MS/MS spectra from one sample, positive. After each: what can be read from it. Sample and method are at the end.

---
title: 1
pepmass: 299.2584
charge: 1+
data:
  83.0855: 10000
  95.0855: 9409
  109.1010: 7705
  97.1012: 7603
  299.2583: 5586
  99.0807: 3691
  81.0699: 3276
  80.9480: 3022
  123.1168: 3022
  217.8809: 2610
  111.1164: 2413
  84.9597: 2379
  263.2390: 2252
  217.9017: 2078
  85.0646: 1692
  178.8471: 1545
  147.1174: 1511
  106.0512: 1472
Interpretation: Composition C18H35O3+; not identified further. Eluted at 1.6 min. Energy setting: 30.
Annotated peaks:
  299.2583: C18H35O3+ (precursor)
  147.1174: C11H15+ loss of C7H20O3
  123.1168: C9H15+ loss of C9H20O3
  111.1164: C8H15+ loss of C10H20O3
  109.1010: C8H13+ loss of C10H22O3
  99.0807: C6H11O+
  97.1012: C7H13+
  95.0855: C7H11+
  85.0646: C5H9O+
  83.0855: C6H11+
  81.0699: C6H9+

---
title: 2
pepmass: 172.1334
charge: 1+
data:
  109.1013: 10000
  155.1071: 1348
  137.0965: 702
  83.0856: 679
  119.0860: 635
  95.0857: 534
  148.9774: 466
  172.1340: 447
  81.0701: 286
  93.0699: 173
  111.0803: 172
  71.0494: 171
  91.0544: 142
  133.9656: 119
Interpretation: Composition C9H18NO2+; not identified further. Eluted at 1.6 min. Energy setting: 30.
Annotated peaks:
  172.1340: C9H18NO2+ (precursor)
  155.1071: C9H15O2+ loss of NH3
  137.0965: C9H13O+ loss of H2O + NH3
  119.0860: C9H11+ loss of 2 H2O + NH3
  109.1013: C8H13+ loss of CH5NO2
  95.0857: C7H11+ loss of C2H7NO2
  83.0856: C6H11+ loss of C3H7NO2

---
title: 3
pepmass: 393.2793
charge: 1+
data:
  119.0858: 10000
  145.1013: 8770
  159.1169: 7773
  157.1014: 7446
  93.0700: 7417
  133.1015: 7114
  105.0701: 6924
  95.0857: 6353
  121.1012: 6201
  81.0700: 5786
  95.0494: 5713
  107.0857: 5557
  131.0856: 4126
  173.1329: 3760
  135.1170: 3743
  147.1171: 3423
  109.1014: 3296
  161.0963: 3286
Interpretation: Composition C27H37O2+; not identified further. Class: Prenol lipids. Eluted at 1.7 min. Energy setting: 30.
Annotated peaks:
  173.1329: C13H17+
  161.0963: C11H13O+
  159.1169: C12H15+
  157.1014: C12H13+
  147.1171: C11H15+
  145.1013: C11H13+
  135.1170: C10H15+
  133.1015: C10H13+
  131.0856: C10H11+
  119.0858: C9H11+
  109.1014: C8H13+
  107.0857: C8H11+
  105.0701: C8H9+
  95.0857: C7H11+
  95.0494: C6H7O+
  93.0700: C7H9+
  81.0700: C6H9+

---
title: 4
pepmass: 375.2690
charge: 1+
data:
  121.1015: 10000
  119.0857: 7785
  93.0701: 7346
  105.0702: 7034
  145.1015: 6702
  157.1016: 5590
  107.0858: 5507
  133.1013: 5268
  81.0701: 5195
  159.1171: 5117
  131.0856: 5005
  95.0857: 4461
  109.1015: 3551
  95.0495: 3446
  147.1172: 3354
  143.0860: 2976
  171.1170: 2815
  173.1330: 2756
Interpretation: Best ion formula, uncertain: C27H35O+. Eluted at 1.7 min. Energy setting: 30.
Annotated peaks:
  173.1330: C13H17+
  171.1170: C13H15+
  159.1171: C12H15+
  157.1016: C12H13+
  147.1172: C11H15+
  145.1015: C11H13+
  143.0860: C11H11+
  133.1013: C10H13+
  131.0856: C10H11+
  119.0857: C9H11+
  109.1015: C8H13+
  107.0858: C8H11+
  105.0702: C8H9+
  95.0857: C7H11+
  95.0495: C6H7O+
  93.0701: C7H9+
  81.0701: C6H9+

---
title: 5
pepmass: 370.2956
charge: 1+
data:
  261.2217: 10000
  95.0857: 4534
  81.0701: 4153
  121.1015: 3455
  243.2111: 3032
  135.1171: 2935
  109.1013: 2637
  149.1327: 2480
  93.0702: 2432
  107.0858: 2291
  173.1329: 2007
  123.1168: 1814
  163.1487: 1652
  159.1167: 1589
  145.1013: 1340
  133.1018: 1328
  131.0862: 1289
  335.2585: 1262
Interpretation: Level 3: C21H36O4 | [M+NH4]+ | MG 18:3 or isomer. Class: monoacylglycerol. Eluted at 1.7 min. Energy setting: 30.
Annotated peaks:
  261.2217: C18H29O+ loss of C3H11NO3
  243.2111: C18H27+ loss of C3H13NO4
  173.1329: C13H17+ loss of C8H23NO4
  163.1487: C12H19+
  159.1167: C12H15+
  149.1327: C11H17+
  145.1013: C11H13+
  135.1171: C10H15+
  133.1018: C10H13+
  131.0862: C10H11+
  123.1168: C9H15+
  109.1013: C8H13+
  107.0858: C8H11+
  95.0857: C7H11+
  93.0702: C7H9+
  81.0701: C6H9+

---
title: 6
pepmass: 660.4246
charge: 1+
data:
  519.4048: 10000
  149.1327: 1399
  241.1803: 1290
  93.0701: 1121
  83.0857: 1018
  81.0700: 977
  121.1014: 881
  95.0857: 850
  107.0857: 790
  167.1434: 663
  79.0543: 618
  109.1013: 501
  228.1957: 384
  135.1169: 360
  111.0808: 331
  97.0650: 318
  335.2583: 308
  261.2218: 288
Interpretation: Composition C34H63NO9P+; not identified further. Class: Glycerophospholipids. Eluted at 1.7 min. Energy setting: 30.
Annotated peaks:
  519.4048: C32H55O5+ loss of C2H8NO4P
  241.1803: C14H25O3+
  167.1434: C11H19O+
  149.1327: C11H17+
  109.1013: C8H13+
  107.0857: C8H11+
  95.0857: C7H11+
  93.0701: C7H9+
  83.0857: C6H11+
  81.0700: C6H9+
  79.0543: C6H7+

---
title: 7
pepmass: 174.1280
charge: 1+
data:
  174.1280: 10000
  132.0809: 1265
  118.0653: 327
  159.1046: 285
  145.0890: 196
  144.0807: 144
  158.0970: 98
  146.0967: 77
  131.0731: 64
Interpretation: [M+H]+, C12H15N, CC1=CC(C)(C)Nc2ccccc21, 2,2,4-Trimethyl-1,2-dihydroquinoline [level 2]. Class: Quinolines and derivatives. Eluted at 1.7 min. Energy setting: 30.
Annotated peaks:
  174.1280: C12H16N+ (precursor)
  159.1046: C11H13N+•
  158.0970: C11H12N+ loss of CH4
  145.0890: C10H11N+•
  144.0807: C10H10N+ loss of C2H6
  132.0809: C9H10N+ loss of C3H6
  118.0653: C8H8N+ loss of C4H8

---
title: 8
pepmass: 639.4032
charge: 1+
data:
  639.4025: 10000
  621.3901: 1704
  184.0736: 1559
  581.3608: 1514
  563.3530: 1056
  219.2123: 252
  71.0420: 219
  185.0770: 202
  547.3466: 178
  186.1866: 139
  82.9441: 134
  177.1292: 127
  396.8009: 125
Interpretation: Not annotated. Eluted at 1.8 min. Energy setting: 30.

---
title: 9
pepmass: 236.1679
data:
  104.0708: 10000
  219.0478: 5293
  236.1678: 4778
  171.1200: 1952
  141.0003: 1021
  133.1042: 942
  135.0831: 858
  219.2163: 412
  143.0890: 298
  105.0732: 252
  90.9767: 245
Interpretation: Unassigned. Eluted at 1.8 min. Energy setting: 30.

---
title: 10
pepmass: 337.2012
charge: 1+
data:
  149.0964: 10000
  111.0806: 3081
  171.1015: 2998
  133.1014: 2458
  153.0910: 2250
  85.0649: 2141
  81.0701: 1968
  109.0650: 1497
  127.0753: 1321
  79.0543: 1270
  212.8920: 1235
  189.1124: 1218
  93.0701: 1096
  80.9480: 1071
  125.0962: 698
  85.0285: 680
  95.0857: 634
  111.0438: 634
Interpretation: Ion C19H29O5+, likely [M+H]+ of C19H28O5; structure open. Eluted at 1.9 min. Energy setting: 30.
Annotated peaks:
  189.1124: C9H17O4+ loss of C10H12O
  171.1015: C9H15O3+ loss of C10H14O2
  153.0910: C9H13O2+ loss of C10H16O3
  149.0964: C10H13O+ loss of C9H16O4
  133.1014: C10H13+
  127.0753: C7H11O2+
  125.0962: C8H13O+
  111.0806: C7H11O+
  111.0438: C6H7O2+
  109.0650: C7H9O+
  95.0857: C7H11+
  93.0701: C7H9+
  85.0649: C5H9O+
  85.0285: C4H5O2+
  81.0701: C6H9+
  79.0543: C6H7+

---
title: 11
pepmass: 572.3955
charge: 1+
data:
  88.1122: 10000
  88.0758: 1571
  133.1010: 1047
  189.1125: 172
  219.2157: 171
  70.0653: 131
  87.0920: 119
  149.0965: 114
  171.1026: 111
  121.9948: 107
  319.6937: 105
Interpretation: The ion is best explained as C34H54NO6+. Eluted at 1.9 min. Energy setting: 30.
Annotated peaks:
  133.1010: C10H13+

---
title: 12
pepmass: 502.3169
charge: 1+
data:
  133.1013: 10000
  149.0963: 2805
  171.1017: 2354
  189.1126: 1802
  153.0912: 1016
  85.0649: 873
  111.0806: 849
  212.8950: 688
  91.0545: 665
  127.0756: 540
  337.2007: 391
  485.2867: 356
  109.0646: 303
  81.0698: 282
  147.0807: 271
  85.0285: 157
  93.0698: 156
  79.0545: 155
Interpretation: [M+NH4]+ of C29H40O6; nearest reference CCCc1ccc(C2OC(C(O)CO)C3OC(c4ccc(CCC)cc4)OC(CCC)C3O2)cc1, or a close isomer. Compound class: Benzene and substituted derivatives. Eluted at 1.9 min. Energy setting: 30.
Annotated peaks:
  189.1126: C9H17O4+
  171.1017: C9H15O3+
  153.0912: C9H13O2+
  149.0963: C10H13O+
  147.0807: C10H11O+
  133.1013: C10H13+
  109.0646: C7H9O+
  91.0545: C7H7+
  85.0649: C5H9O+
  79.0545: C6H7+

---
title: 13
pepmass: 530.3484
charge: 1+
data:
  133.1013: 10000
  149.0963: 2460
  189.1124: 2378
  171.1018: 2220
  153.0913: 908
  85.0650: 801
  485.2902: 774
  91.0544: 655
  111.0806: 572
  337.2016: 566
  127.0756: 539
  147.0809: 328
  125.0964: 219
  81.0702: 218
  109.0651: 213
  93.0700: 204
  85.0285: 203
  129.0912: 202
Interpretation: Composition C31H48NO6+; not identified further. Class: Benzene and substituted derivatives. Eluted at 1.9 min. Energy setting: 30.
Annotated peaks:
  485.2902: C29H41O6+ loss of C2H7N
  337.2016: C19H29O5+ loss of C12H19NO
  189.1124: C9H17O4+
  171.1018: C9H15O3+
  153.0913: C9H13O2+
  149.0963: C10H13O+
  133.1013: C10H13+
  127.0756: C7H11O2+
  111.0806: C7H11O+
  91.0544: C7H7+
  85.0650: C5H9O+

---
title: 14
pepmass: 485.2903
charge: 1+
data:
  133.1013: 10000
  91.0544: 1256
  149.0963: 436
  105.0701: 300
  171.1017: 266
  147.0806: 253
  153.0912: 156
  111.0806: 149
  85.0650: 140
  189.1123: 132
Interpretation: Level 3: C29H40O6 | [M+H]+ | CCCc1ccc(C2OC(C(O)CO)C3OC(c4ccc(CCC)cc4)OC(CCC)C3O2)cc1 or isomer. Compound class: Benzenoids / Benzene and substituted derivatives. Eluted at 1.9 min. Energy setting: 30.
Annotated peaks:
  153.0912: C9H13O2+
  149.0963: C10H13O+
  147.0806: C10H11O+
  133.1013: C10H13+
  111.0806: C7H11O+
  105.0701: C8H9+
  91.0544: C7H7+

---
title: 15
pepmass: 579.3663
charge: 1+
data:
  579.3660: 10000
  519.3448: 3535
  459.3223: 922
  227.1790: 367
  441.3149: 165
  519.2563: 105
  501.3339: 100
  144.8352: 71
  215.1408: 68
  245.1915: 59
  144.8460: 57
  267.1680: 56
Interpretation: Ion C34H52NaO6+, likely [M+Na]+ of C34H52O6; structure open. Eluted at 1.9 min. Energy setting: 30.
Annotated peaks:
  579.3660: C34H52NaO6+ (precursor)
  519.3448: C32H48NaO4+ loss of C2H4O2
  441.3149: C32H41O+ loss of C2H11NaO5
  227.1790: C17H23+
Ranked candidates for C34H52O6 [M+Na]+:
  CC(=O)OC1C=C2C(CCC(OC(C)=O)C2(C)C)C2(C=O)CCC3(C)C(C(C)CC=CC(C)(C)O)CCC3(C)C12 (0.22)
  other (0.78)

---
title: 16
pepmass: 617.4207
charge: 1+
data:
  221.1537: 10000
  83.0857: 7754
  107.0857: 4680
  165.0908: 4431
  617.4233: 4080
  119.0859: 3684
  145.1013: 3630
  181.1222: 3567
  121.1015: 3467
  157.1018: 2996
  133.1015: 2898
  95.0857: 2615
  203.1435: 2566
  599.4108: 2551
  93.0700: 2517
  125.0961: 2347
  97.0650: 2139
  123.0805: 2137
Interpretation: Ion C40H57O5+, likely [M+H]+ of C40H56O5; structure open. Class: Prenol lipids. Eluted at 2.0 min. Energy setting: 30.
Annotated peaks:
  617.4233: C40H57O5+ (precursor)
  599.4108: C40H55O4+ loss of H2O
  221.1537: C14H21O2+
  203.1435: C14H19O+
  181.1222: C11H17O2+
  165.0908: C10H13O2+
  157.1018: C12H13+
  145.1013: C11H13+
  133.1015: C10H13+
  125.0961: C8H13O+
  123.0805: C8H11O+
  119.0859: C9H11+
  107.0857: C8H11+
  97.0650: C6H9O+
  95.0857: C7H11+
  93.0700: C7H9+
  83.0857: C6H11+

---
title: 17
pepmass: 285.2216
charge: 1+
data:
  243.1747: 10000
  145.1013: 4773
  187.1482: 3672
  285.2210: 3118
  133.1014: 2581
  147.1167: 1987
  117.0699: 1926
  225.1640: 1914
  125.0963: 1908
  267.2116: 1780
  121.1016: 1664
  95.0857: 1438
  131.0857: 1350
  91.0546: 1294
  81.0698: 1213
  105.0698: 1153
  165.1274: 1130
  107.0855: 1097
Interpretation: Composition C20H29O+; not identified further. Class: Prenol lipids. Eluted at 2.0 min. Energy setting: 30.
Annotated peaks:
  285.2210: C20H29O+ (precursor)
  267.2116: C20H27+ loss of H2O
  243.1747: C17H23O+ loss of C3H6
  225.1640: C17H21+ loss of C3H8O
  187.1482: C14H19+ loss of C6H10O
  165.1274: C11H17O+ loss of C9H12
  147.1167: C11H15+ loss of C9H14O
  145.1013: C11H13+ loss of C9H16O
  133.1014: C10H13+ loss of C10H16O
  131.0857: C10H11+ loss of C10H18O
  125.0963: C8H13O+ loss of C12H16
  117.0699: C9H9+ loss of C11H20O
  107.0855: C8H11+ loss of C12H18O
  105.0698: C8H9+ loss of C12H20O
  95.0857: C7H11+ loss of C13H18O
  91.0546: C7H7+ loss of C13H22O
  81.0698: C6H9+

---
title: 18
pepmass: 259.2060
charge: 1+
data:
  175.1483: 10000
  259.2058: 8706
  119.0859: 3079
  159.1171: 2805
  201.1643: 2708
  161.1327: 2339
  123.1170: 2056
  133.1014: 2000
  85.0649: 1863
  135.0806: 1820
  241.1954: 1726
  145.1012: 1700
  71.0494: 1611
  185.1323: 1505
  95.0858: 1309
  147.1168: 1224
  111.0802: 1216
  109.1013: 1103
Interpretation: Composition C18H27O+; not identified further. Class: Prenol lipids. Eluted at 2.0 min. Energy setting: 30.
Annotated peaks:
  259.2058: C18H27O+ (precursor)
  241.1954: C18H25+ loss of H2O
  201.1643: C15H21+ loss of C3H6O
  185.1323: C14H17+ loss of C4H10O
  175.1483: C13H19+ loss of C5H8O
  161.1327: C12H17+ loss of C6H10O
  159.1171: C12H15+ loss of C6H12O
  147.1168: C11H15+ loss of C7H12O
  145.1012: C11H13+ loss of C7H14O
  135.0806: C9H11O+ loss of C9H16
  133.1014: C10H13+ loss of C8H14O
  123.1170: C9H15+ loss of C9H12O
  119.0859: C9H11+ loss of C9H16O
  111.0802: C7H11O+ loss of C11H16
  109.1013: C8H13+ loss of C10H14O
  95.0858: C7H11+ loss of C11H16O
  85.0649: C5H9O+ loss of C13H18
  71.0494: C4H7O+ loss of C14H20

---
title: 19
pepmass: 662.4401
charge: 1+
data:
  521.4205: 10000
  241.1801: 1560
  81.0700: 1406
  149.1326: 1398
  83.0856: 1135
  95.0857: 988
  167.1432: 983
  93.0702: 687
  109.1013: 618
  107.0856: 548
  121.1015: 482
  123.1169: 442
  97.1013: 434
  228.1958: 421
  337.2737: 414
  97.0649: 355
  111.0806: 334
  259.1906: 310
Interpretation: Composition C34H65NO9P+; not identified further. Class: Glycerophospholipids. Eluted at 2.1 min. Energy setting: 30.
Annotated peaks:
  521.4205: C32H57O5+ loss of C2H8NO4P
  337.2737: C21H37O3+
  241.1801: C14H25O3+
  228.1958: C13H26NO2+
  167.1432: C11H19O+
  149.1326: C11H17+
  123.1169: C9H15+
  109.1013: C8H13+
  107.0856: C8H11+
  97.1013: C7H13+
  95.0857: C7H11+
  93.0702: C7H9+
  83.0856: C6H11+
  81.0700: C6H9+

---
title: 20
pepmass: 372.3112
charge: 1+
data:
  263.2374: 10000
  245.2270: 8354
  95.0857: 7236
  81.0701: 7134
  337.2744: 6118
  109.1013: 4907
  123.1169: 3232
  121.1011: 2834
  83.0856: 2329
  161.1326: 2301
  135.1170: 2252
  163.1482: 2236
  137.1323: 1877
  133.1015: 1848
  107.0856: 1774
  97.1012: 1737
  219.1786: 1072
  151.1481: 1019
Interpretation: MG 18:2, C21H38O4, [M+NH4]+ (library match). Belongs to monoacylglycerol. Eluted at 2.1 min. Energy setting: 30.
Annotated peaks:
  337.2744: C21H37O3+ loss of H2O + NH3
  263.2374: C18H31O+ loss of C3H11NO3
  245.2270: C18H29+ loss of C3H13NO4
  163.1482: C12H19+
  161.1326: C12H17+
  151.1481: C11H19+
  137.1323: C10H17+
  135.1170: C10H15+
  133.1015: C10H13+
  123.1169: C9H15+
  109.1013: C8H13+
  107.0856: C8H11+
  97.1012: C7H13+
  95.0857: C7H11+
  83.0856: C6H11+
  81.0701: C6H9+

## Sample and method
Sample origin: Arabidopsis thaliana
MS platform: Thermo Q Exactive HF hybrid Orbitrap
This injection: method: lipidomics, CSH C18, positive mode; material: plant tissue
Dataset: Arabidopsis Nit1 knockout metabolomics
Accession: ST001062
